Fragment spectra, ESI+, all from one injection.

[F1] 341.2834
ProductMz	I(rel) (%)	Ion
81.0705	13.5	C6H9+
83.0861	4.2	C6H11+
85.0654	11.7	C5H9O+
93.0704	5.9	C7H9+
95.0861	15.5	C7H11+
105.0703	4.2	C8H9+
107.0860	8.4	C8H11+
109.0288	5.8
109.1015	13.6	C8H13+
119.0856	7.1	C9H11+
121.1014	14.8	C9H13+
123.1172	5.6	C9H15+
131.0859	5.6	C10H11+
133.1011	9.5	C10H13+
135.1171	16.2	C10H15+
145.1012	10.4	C11H13+
147.1170	9.7	C11H15+
149.1328	11.9	C11H17+
159.1170	13.3	C12H15+
161.1326	9.9	C12H17+
163.1482	6.1	C12H19+
173.1327	9.1	C13H17+
175.1484	7.3	C13H19+
187.1481	9.8	C14H19+
189.1641	6.2	C14H21+
199.1482	8.4	C15H19+
201.1635	7.8	C15H21+
213.1641	18.1	C16H21+
215.1795	6.2	C16H23+
227.1794	16.0	C17H23+
229.1944	6.8
241.1949	8.6	C18H25+
243.2115	4.1	C18H27+
267.2108	4.6	C20H27+
323.2735	93.6	C24H35+
341.2845	100.0	C24H37O+ (precursor)
Ion formula C24H37O+; adduct and structure open. Likely class: Steroids and steroid derivatives. Estimated probability 1.00. Eluted at 5.5 min.
Chance of each structure: CC(CCC=O)C1CCC2C3CCC4CC(O)CCC4(C)C3=CCC12C as [M+H-H2O]+ (0.04); CC(=O)CCCC1CCC2C3CC=C4CC(O)CCC4(C)C3CCC12C as [M+H-H2O]+ (0.03); Lithocholic acid, CC(CCC(=O)O)C1CCC2C3CCC4CC(O)CCC4(C)C3CCC12C as [M+H-2H2O]+ (0.03); something else (0.90)

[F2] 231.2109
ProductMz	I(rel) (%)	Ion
55.0550	2.7	C4H7+
67.0550	19.5	C5H7+
69.0704	5.8	C5H9+
73.0653	4.6
79.0304	1.6
79.0548	13.9	C6H7+
81.0341	3.8
81.0706	22.1	C6H9+
83.0861	4.3	C6H11+
91.0548	7.4	C7H7+
93.0704	26.9	C7H9+
95.0859	22.7	C7H11+
97.1018	3.9	C7H13+
105.0701	9.6	C8H9+
107.0859	23.6	C8H11+
109.1016	10.9	C8H13+
113.0601	2.8
119.0858	9.7	C9H11+
121.1014	42.6	C9H13+
123.1172	1.8
127.0759	2.5
133.1013	11.4	C10H13+
135.1168	47.2	C10H15+
141.0545	2.7
147.1170	11.0	C11H15+
149.0710	3.2
149.1325	26.7	C11H17+
160.8138	1.5
161.1323	10.4	C12H17+
163.1479	3.4	C12H19+
169.0307	1.8
175.1481	9.8	C13H19+
185.1329	1.9
189.1640	5.6	C14H21+
196.1698	2.0
231.2108	100.0	C17H27+ (precursor)
Ion formula C17H27+; adduct and structure open. Estimated probability 1.00. Eluted at 5.2 min.

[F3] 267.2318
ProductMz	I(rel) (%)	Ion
55.0551	9.1	C4H7+
57.0707	6.4	C4H9+
66.0593	5.8
67.0549	32.3	C5H7+
69.0706	22.2	C5H9+
71.0498	21.0	C4H7O+
79.0550	20.6	C6H7+
81.0706	56.1	C6H9+
83.0860	19.1	C6H11+
93.0437	6.0
93.0705	20.1	C7H9+
95.0861	100.0	C7H11+
97.1017	7.7	C7H13+
105.0702	6.7	C8H9+
107.0858	18.6	C8H11+
109.1016	66.9	C8H13+
119.0855	6.8	C9H11+
121.1019	22.6	C9H13+
123.1169	17.0	C9H15+
133.1015	9.2	C10H13+
135.1169	35.9	C10H15+
149.1327	35.4	C11H17+
161.1318	7.9
231.2107	12.2	C17H27+
249.2207	14.2
267.2328	64.8	C17H31O2+ (precursor)
Ion formula C17H31O2+; adduct and structure open. Estimated probability 1.00. Eluted at 5.2 min.

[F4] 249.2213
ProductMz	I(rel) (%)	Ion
55.0550	9.2	C4H7+
57.0706	2.9	C4H9+
67.0550	36.0	C5H7+
69.0706	13.2	C5H9+
71.0497	5.4	C4H7O+
79.0548	16.9	C6H7+
81.0340	8.6	C5H5O+
81.0705	67.9	C6H9+
83.0496	5.9	C5H7O+
83.0862	13.6	C6H11+
91.0548	7.1	C7H7+
93.0704	26.8	C7H9+
95.0497	4.0	C6H7O+
95.0860	73.6	C7H11+
97.0651	5.2	C6H9O+
97.1018	8.9	C7H13+
99.0443	5.0
101.0601	3.2
105.0700	7.5	C8H9+
107.0860	21.9	C8H11+
109.1016	35.6	C8H13+
111.1174	2.8
119.0860	8.5	C9H11+
121.1015	27.4	C9H13+
123.1171	12.0	C9H15+
124.0871	3.1
133.1010	8.3	C10H13+
135.1170	37.1	C10H15+
137.1326	3.1	C10H17+
147.1166	6.7	C11H15+
149.1326	26.9	C11H17+
161.1322	3.8	C12H17+
175.1485	5.1	C13H19+
189.1637	5.3
231.2105	12.1
249.2214	100.0	C17H29O+ (precursor)
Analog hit: FA 18:2 | [M+H-H2O]+ | delta -14.0157 | -CH2. That gives C17H29O+. The link is tentative. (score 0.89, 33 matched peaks). Eluted at 5.2 min.

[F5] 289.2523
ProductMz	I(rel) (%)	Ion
55.0550	4.8	C4H7+
67.0549	7.2	C5H7+
69.0706	9.2	C5H9+
81.0704	30.4	C6H9+
83.0861	6.4	C6H11+
93.0704	13.6	C7H9+
95.0860	41.1	C7H11+
97.1016	6.4	C7H13+
105.0702	8.6	C8H9+
107.0859	20.9	C8H11+
109.1015	31.1	C8H13+
119.0858	10.9	C9H11+
121.1014	23.4	C9H13+
123.1170	21.8	C9H15+
133.1012	7.9	C10H13+
135.1169	17.5	C10H15+
137.1325	7.0	C10H17+
145.1008	4.2	C11H13+
147.1166	10.8	C11H15+
149.1324	30.1	C11H17+
151.1478	4.3	C11H19+
159.1167	6.0	C12H15+
161.1324	15.0	C12H17+
163.1481	17.5	C12H19+
165.1272	4.7	C11H17O+
173.1325	5.7	C13H17+
175.1481	13.5	C13H19+
177.1637	5.4	C13H21+
179.1431	4.8	C12H19O+
187.1481	4.3	C14H19+
189.1636	7.7	C14H21+
201.1638	7.2	C15H21+
215.1796	10.2	C16H23+
231.2106	11.5	C17H27+
271.2419	30.2	C20H31+
289.2524	100.0	C20H33O+ (precursor)
Ion formula C20H33O+; adduct and structure open. Estimated probability 1.00. Eluted at 5.4 min.

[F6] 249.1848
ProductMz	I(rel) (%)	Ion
55.0551	8.9	C4H7+
67.0550	8.1	C5H7+
69.0707	8.4	C5H9+
79.0548	13.7	C6H7+
81.0704	28.6	C6H9+
83.0862	9.1	C6H11+
91.0547	5.9	C7H7+
93.0704	30.0	C7H9+
95.0861	37.9	C7H11+
97.1018	5.0	C7H13+
99.0447	6.3	C5H7O2+
101.0601	9.1	C5H9O2+
105.0704	9.2	C8H9+
107.0859	38.2	C8H11+
109.1015	16.1	C8H13+
119.0855	12.7	C9H11+
121.1015	32.4	C9H13+
133.1013	23.5	C10H13+
135.0808	10.3	C9H11O+
135.1169	93.2	C10H15+
145.1012	5.4	C11H13+
147.1167	13.2	C11H15+
149.0965	7.4	C10H13O+
149.1326	11.9	C11H17+
153.0907	10.1	C9H13O2+
157.1013	7.0
167.1066	11.0	C10H15O2+
175.1120	7.2	C12H15O+
179.1068	10.1	C11H15O2+
189.1276	4.9	C13H17O+
189.1640	33.1	C14H21+
193.1220	13.7	C12H17O2+
203.1792	7.0	C15H23+
213.1639	17.5	C16H21+
231.1739	19.3	C16H23O+
249.1850	100.0	C16H25O2+ (precursor)
Ion formula C16H25O2+; adduct and structure open. Estimated probability 1.00. Eluted at 5.6 min.

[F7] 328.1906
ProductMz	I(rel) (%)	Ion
53.0087	2.1
57.0707	7.2	C4H9+
60.0451	8.3	C2H6NO+
67.0550	4.8	C5H7+
68.0628	8.0
69.0707	3.5
79.0549	3.8
81.0706	3.6
83.0860	3.4
95.0165	7.5
95.0859	6.2	C7H11+
103.0547	9.1	C8H7+
107.0859	9.1	C8H11+
123.0443	3.8
131.0493	100.0	C9H7O+
135.0442	6.5	C8H7O2+
149.0597	3.7
152.1070	4.8	C9H14NO+
161.0598	67.3	C10H9O2+
167.1306	11.4
187.0756	4.6	C12H11O2+
227.1068	6.1	C15H15O2+
229.1225	5.1	C15H17O2+
255.1013	4.5	C16H15O3+
310.2205	3.0
310.3106	8.7
328.1916	35.3	C20H26NO3+ (precursor)
Ion formula C20H26NO3+; adduct and structure open. Estimated probability 1.00. Eluted at 5.2 min.

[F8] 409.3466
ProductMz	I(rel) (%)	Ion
67.0549	12.2	C5H7+
69.0708	6.8	C5H9+
81.0705	18.8	C6H9+
83.0857	10.3	C6H11+
93.0707	15.4	C7H9+
95.0861	51.2	C7H11+
105.0701	15.9	C8H9+
107.0857	56.4	C8H11+
109.1015	33.0	C8H13+
119.0858	18.9	C9H11+
121.1014	30.4	C9H13+
123.1171	9.0	C9H15+
133.1013	22.0	C10H13+
135.1171	17.3	C10H15+
145.1012	11.2	C11H13+
147.1160	12.1
149.1324	34.6	C11H17+
155.0703	8.2
159.1171	11.6	C12H15+
161.1325	15.3	C12H17+
163.0751	9.7
163.1120	12.9	C11H15O+
163.1483	24.4	C12H19+
173.1330	6.8	C13H17+
175.1486	25.3	C13H19+
177.1639	55.2	C13H21+
187.1482	19.5	C14H19+
189.1638	20.0	C14H21+
191.1797	11.9	C14H23+
201.1631	9.9
203.1794	90.1	C15H23+
205.1589	100.0	C14H21O+
295.2432	11.5	C22H31+
313.2514	10.6
373.2754	10.0
409.3484	66.1	C29H45O+ (precursor)
Ion formula C29H45O+; adduct and structure open. Likely class: Prenol lipids. Estimated probability 0.99. Eluted at 5.5 min.

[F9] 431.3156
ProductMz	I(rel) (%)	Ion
67.0549	3.9
81.0705	2.9	C6H9+
85.0653	6.3
93.0705	3.1	C7H9+
95.0498	2.8	C6H7O+
95.0862	3.3	C7H11+
107.0856	5.5	C8H11+
109.1016	7.7	C8H13+
113.0602	5.6
119.0860	3.6	C9H11+
121.1015	11.2	C9H13+
131.0858	2.8	C10H11+
133.1014	6.0	C10H13+
135.1170	3.8	C10H15+
143.0860	3.1	C11H11+
145.1013	4.8	C11H13+
147.1166	9.7	C11H15+
157.1012	17.4	C12H13+
159.1168	10.7	C12H15+
171.1174	5.5	C13H15+
173.1320	2.5	C13H17+
175.1122	5.6	C12H15O+
177.1271	2.0	C12H17O+
183.1168	2.2	C14H15+
185.1327	2.1	C14H17+
197.1327	4.6	C15H17+
211.1490	2.8	C16H19+
253.1683	2.5
253.1952	49.3	C19H25+
271.2056	100.0	C19H27O+
273.2210	2.2
355.2637	8.5
413.3052	23.2
431.3171	9.6	C27H43O4+ (precursor)
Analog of diosgenin (CC1CCC2(OC1)OC1CC3C4CC=C5CC(O)CCC5(C)C4CCC3(C)C1C2C); mass difference +15.9949, +O. That gives C27H42O4 ([M+H]+). Reads as an extra oxygen (hydroxylated or oxidized form). The scaffold is a hypothesis. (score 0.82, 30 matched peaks). Eluted at 5.5 min.

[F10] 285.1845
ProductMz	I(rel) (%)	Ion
55.0552	5.0	C4H7+
60.0453	8.5
67.0551	7.3	C5H7+
81.0705	33.3	C6H9+
83.0863	9.6	C6H11+
93.0707	7.0	C7H9+
95.0860	31.4	C7H11+
97.1018	5.7	C7H13+
107.0859	10.6	C8H11+
109.1014	15.6	C8H13+
121.1013	8.7	C9H13+
123.1172	11.7	C9H15+
133.1016	6.2	C10H13+
135.1169	12.9	C10H15+
147.1167	9.3	C11H15+
149.0602	5.1	C9H9O2+
149.1328	15.5	C11H17+
161.1323	15.6	C12H17+
163.1478	8.8	C12H19+
169.1011	8.9	C13H13+
173.0599	19.2	C11H9O2+
175.1482	12.1	C13H19+
189.1640	15.9	C14H21+
191.1067	19.7	C12H15O2+
197.0964	35.4	C14H13O+
203.1794	12.7	C15H23+
205.1225	11.5	C13H17O2+
211.1123	5.4	C15H15O+
215.1068	68.7	C14H15O2+
215.1799	6.3	C16H23+
225.1275	34.9	C16H17O+
229.1221	14.5	C15H17O2+
242.1302	7.4
243.1378	27.6	C16H19O2+
267.1743	92.5	C19H23O+
285.1853	100.0	C19H25O2+ (precursor)
Ion formula C19H25O2+; adduct and structure open. Possibly formed in the source. Estimated probability 1.00. Eluted at 5.0 min.

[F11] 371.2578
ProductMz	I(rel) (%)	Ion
81.0705	4.6	C6H9+
93.0704	4.9	C7H9+
95.0860	7.1	C7H11+
105.0703	4.6	C8H9+
107.0495	14.0	C7H7O+
107.0860	4.5	C8H11+
119.0858	3.6
121.0650	100.0	C8H9O+
121.1013	5.3	C9H13+
123.0807	4.4	C8H11O+
131.0859	2.2
133.1014	2.8
135.0802	2.8
135.1168	4.1	C10H15+
145.1008	3.3
147.0804	3.0
147.1170	3.7
149.1326	3.2
157.1010	3.6
159.1168	4.9	C12H15+
161.0963	2.7
175.1120	4.4	C12H15O+
177.1272	3.1
211.1475	2.3
335.2360	3.4
353.2466	3.5
371.2579	86.9	C24H35O3+ (precursor)
Likely formula C24H34O3 ([M+H]+, ion C24H35O3+). Estimated probability 0.81. Eluted at 5.4 min.
Chance of each structure for C24H34O3 [M+H]+: 3-Oxochola-1,4-dien-24-oic Acid, CC(CCC(=O)O)C1CCC2C3CCC4=CC(=O)C=CC4(C)C3CCC12C (0.33); CC12CC3(CC3)C(=O)C=C1CCC1C2CCC2(C)C(CCC(=O)O)CCC12 (0.04); something else (0.63)

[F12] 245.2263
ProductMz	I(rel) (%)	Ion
55.0549	4.1	C4H7+
67.0550	9.0	C5H7+
69.0705	5.3	C5H9+
79.0549	6.6	C6H7+
81.0705	31.1	C6H9+
83.0860	8.1	C6H11+
91.0547	6.0	C7H7+
93.0703	18.0	C7H9+
95.0861	33.3	C7H11+
97.0654	2.6
105.0703	11.3	C8H9+
107.0860	14.4	C8H11+
109.1014	21.4	C8H13+
119.0857	13.5	C9H11+
121.1013	35.4	C9H13+
123.1170	9.7	C9H15+
131.0856	3.1	C10H11+
133.1011	16.4	C10H13+
135.1169	51.2	C10H15+
137.1326	3.1	C10H17+
145.1010	6.1	C11H13+
147.1168	16.5	C11H15+
149.1325	45.8	C11H17+
159.1179	3.1	C12H15+
161.1324	17.6	C12H17+
163.1481	21.0	C12H19+
165.0907	16.2
171.1170	3.0
175.1478	19.8	C13H19+
177.1637	3.4	C13H21+
185.1322	2.9
189.1639	20.3	C14H21+
201.1641	3.5	C15H21+
203.1796	6.1	C15H23+
227.1795	28.6
245.2263	100.0	C18H29+ (precursor)
Ion formula C18H29+; adduct and structure open. Estimated probability 1.00. Eluted at 5.6 min.

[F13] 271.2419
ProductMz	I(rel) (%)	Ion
67.0549	3.2	C5H7+
69.0705	3.8	C5H9+
73.0655	2.0
79.0547	1.4	C6H7+
81.0705	11.5	C6H9+
83.0861	2.4	C6H11+
91.0546	1.5	C7H7+
93.0704	4.7	C7H9+
95.0860	17.1	C7H11+
97.0289	1.6
97.1015	1.9	C7H13+
105.0702	6.2	C8H9+
107.0859	11.6	C8H11+
109.1015	16.8	C8H13+
119.0857	8.9	C9H11+
121.1014	10.5	C9H13+
123.1170	8.8	C9H15+
131.0857	1.9	C10H11+
133.1012	6.7	C10H13+
135.1169	8.9	C10H15+
137.1324	1.7	C10H17+
145.1012	5.1	C11H13+
147.1168	10.2	C11H15+
149.1326	13.6	C11H17+
159.1168	8.0	C12H15+
161.1325	18.2	C12H17+
163.1481	11.2	C12H19+
173.1326	5.3	C13H17+
175.1482	13.7	C13H19+
177.1638	4.3	C13H21+
187.1481	5.5	C14H19+
189.1638	5.8	C14H21+
201.1638	12.1	C15H21+
215.1795	15.7	C16H23+
229.1955	3.5	C17H25+
271.2420	100.0	C20H31+ (precursor)
Ion formula C20H31+; adduct and structure open. Estimated probability 1.00. Eluted at 5.4 min.

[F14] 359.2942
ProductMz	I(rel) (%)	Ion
59.0499	37.1
67.0549	19.4	C5H7+
69.0705	10.0	C5H9+
79.0548	8.7	C6H7+
81.0704	61.4	C6H9+
83.0861	14.2	C6H11+
93.0703	29.1	C7H9+
95.0860	75.9	C7H11+
97.1016	8.9	C7H13+
107.0858	44.2	C8H11+
109.0287	15.1
109.1015	46.4	C8H13+
119.0857	10.8	C9H11+
121.1013	65.1	C9H13+
123.1170	17.1	C9H15+
133.1012	15.5	C10H13+
135.1168	84.5	C10H15+
147.1168	16.9	C11H15+
149.1325	65.0	C11H17+
153.0909	9.1	C9H13O2+
161.1324	11.9	C12H17+
163.1117	9.6	C11H15O+
163.1480	30.8	C12H19+
167.1066	10.7	C10H15O2+
175.1481	10.9	C13H19+
177.1274	17.2	C12H17O+
177.1636	16.2	C13H21+
181.1222	15.2	C11H17O2+
189.1638	13.2	C14H21+
195.1379	28.1	C12H19O2+
203.1793	9.2	C15H23+
209.1535	11.1	C13H21O2+
235.1691	10.5	C15H23O2+
249.1848	14.5	C16H25O2+
263.2004	9.7	C17H27O2+
359.2942	100.0	C24H39O2+ (precursor)
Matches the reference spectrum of Lithocholic acid. Formula C24H40O3, ion [M+H-H2O]+, structure CC(CCC(=O)O)C1CCC2C3CCC4CC(O)CCC4(C)C3CCC12C. Belongs to Steroids and steroid derivatives. Eluted at 5.6 min.

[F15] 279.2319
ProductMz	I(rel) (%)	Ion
55.0551	6.6	C4H7+
57.0707	10.0	C4H9+
67.0549	67.3	C5H7+
69.0706	11.8	C5H9+
71.0864	6.6	C5H11+
79.0549	7.0	C6H7+
81.0705	95.9	C6H9+
83.0497	5.2	C5H7O+
83.0864	10.3	C6H11+
91.0546	5.6	C7H7+
93.0705	14.2	C7H9+
95.0498	6.6	C6H7O+
95.0861	100.0	C7H11+
97.0654	6.2	C6H9O+
97.1016	8.6	C7H13+
101.0602	7.6	C5H9O2+
107.0862	11.5	C8H11+
109.1017	39.6	C8H13+
119.0859	5.9	C9H11+
121.1015	17.3	C9H13+
123.0805	5.5	C8H11O+
123.1170	28.4	C9H15+
131.0858	6.7	C10H11+
135.1165	8.9	C10H15+
137.1327	22.4	C10H17+
149.0232	18.2
149.1328	8.7	C11H17+
151.1479	5.9	C11H19+
159.1173	8.6
163.1118	7.1	C11H15O+
173.1325	12.8
187.1483	5.7
209.1540	8.3	C13H21O2+
243.2107	6.0	C18H27+
261.2221	5.9	C18H29O+
279.2321	47.5	C18H31O2+ (precursor)
Ion formula C18H31O2+; adduct and structure open. Likely class: Fatty Acyls. Estimated probability 1.00. Eluted at 5.1 min.

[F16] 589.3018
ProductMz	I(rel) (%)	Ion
73.0311	4.5
124.0766	4.6	C7H10NO+
138.1767	4.7
180.1019	62.6	C10H14NO2+
271.1434	9.1
299.1391	100.0	C17H19N2O3+
301.1541	12.6	C17H21N2O3+
303.1700	29.1	C17H23N2O3+
380.1590	5.3
399.9663	5.6
464.2173	7.7	C26H30N3O5+
547.9126	5.7
Likely formula C33H40N4O6 ([M+H]+, ion C33H41N4O6+). Estimated probability 0.97. Eluted at 5.5 min.

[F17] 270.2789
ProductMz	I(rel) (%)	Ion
55.0550	5.4	C4H7+
57.0706	3.8	C4H9+
59.0497	4.1	C3H7O+
67.0551	7.7	C5H7+
69.0707	7.1	C5H9+
71.0499	4.3	C4H7O+
73.0654	9.8	C4H9O+
80.0514	3.4
81.0705	10.6	C6H9+
83.0861	7.9	C6H11+
95.0858	9.4	C7H11+
109.1016	6.1	C8H13+
199.0965	6.1
252.2675	5.9
270.2792	100.0	C17H36NO+ (precursor)
Ion formula C17H36NO+; adduct and structure open. Estimated probability 0.98. Eluted at 5.3 min.

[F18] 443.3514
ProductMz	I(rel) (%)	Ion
55.0550	2.6
57.0709	3.2
67.0551	4.9	C5H7+
69.0706	11.2	C5H9+
81.0705	14.1	C6H9+
83.0863	4.8	C6H11+
95.0859	12.4	C7H11+
97.1020	4.4	C7H13+
105.0704	2.6
107.0862	2.3
109.1017	8.9	C8H13+
111.1177	2.2
121.1020	2.5
123.1175	5.4	C9H15+
135.1174	2.0
137.0965	2.5
137.1331	2.3
147.1176	2.8
149.0967	5.8	C10H13O+
149.1340	2.4
151.0757	4.6	C9H11O2+
159.1170	2.0
163.1120	2.6
165.0911	100.0	C10H13O2+
167.0708	2.1
177.0918	4.9	C11H13O2+
179.1068	2.8
189.1283	3.9
191.1074	6.2	C12H15O2+
203.1073	5.5	C13H15O2+
203.1431	2.1
205.1223	13.0	C13H17O2+
219.1382	2.1
231.1390	3.8
443.3504	4.6	C29H47O3+ (precursor)
Ion formula C29H47O3+; adduct and structure open. Likely class: Prenol lipids. Estimated probability 1.00. Eluted at 5.5 min.
Chance of each structure: 13'-carboxy-alpha-tocopherol, Cc1c(C)c2c(c(C)c1O)CCC(C)(CCCC(C)CCCC(C)CCCC(C)C(=O)O)O2 as [M+H-H2O]+ (0.17); CC(C)=CCCC(C)=CCCC(C)=CCCC(C)(O)CCc1c(C)c(O)c(C)c(C)c1O as [M+H]+ (0.06); CC(C=O)=CCCC(C)CCCC(C)CCCC1(C)CCc2c(C)c(O)c(C)c(C)c2O1 as [M+H]+ (in silico) (0.04); something else (0.73)

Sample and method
Source: Homo sapiens
Acquired on: Q Exactive
Study design: Pilot study of an anti-inflammatory diet in patients with active rheumatoid arthritis. Plasma and fecal samples were collected from each patient at three time points (T1, T2, T3) during the diet. Food items and blanks were also run.
Sample metadata: method: C18 reverse phase, ESI positive, Q Exactive; time: visit T1; treatment: anti-inflammatory diet; material: feces; extract: methanol-water (1:1); clinical group: rheumatoid arthritis
Study: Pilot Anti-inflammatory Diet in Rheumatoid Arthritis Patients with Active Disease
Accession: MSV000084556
